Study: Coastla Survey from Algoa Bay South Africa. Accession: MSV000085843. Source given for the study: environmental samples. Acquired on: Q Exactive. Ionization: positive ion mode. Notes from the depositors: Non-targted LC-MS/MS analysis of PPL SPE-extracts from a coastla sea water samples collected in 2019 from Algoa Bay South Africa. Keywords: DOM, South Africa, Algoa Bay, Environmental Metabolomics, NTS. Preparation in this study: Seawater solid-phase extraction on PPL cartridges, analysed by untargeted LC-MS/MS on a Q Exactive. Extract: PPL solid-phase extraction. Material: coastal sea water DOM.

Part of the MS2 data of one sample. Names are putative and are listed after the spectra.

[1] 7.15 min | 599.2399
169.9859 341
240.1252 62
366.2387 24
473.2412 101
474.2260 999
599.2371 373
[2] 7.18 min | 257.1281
184.1120 78 C13H14N+ (loss of C2H3NO2)
200.0940 123 C12H12N2O+•
201.1391 101 C13H17N2+ (loss of C2O2)
212.1069 192 C14H14NO+ (loss of CH3NO)
213.0657 63 C12H9N2O2+ (loss of C3H8)
214.1070 63
227.0816 72 C13H11N2O2+ (loss of C2H6)
228.0888 372
229.0979 351 C13H13N2O2+ (loss of C2H4)
229.1333 636 C14H17N2O+ (loss of CO)
240.1027 65 C15H14NO2+ (loss of NH3)
241.0968 94 C14H13N2O2+ (loss of CH4)
242.1049 552 C14H14N2O2+•
257.1287 999 precursor
[3] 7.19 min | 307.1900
99.0445 81 C5H7O2+
109.0651 174 C7H9O+
111.0808 138 C7H11O+
119.0857 80 C9H11+
123.0805 119 C8H11O+
151.0754 999 C9H11O2+
187.1113 81 C13H15O+
189.1275 310 C13H17O+
207.1379 444 C13H19O2+
231.1376 115 C15H19O2+ (loss of C3H8O2)
249.1478 80
271.1696 120 C18H23O2+ (loss of 2 H2O)
289.1800 253 C18H25O3+ (loss of H2O)
307.1903 462 precursor

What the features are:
1 (599.2399): Unknown.
2 (257.1281): The ion is C15H17N2O2+.
3 (307.1900): The ion is C18H27O4+.
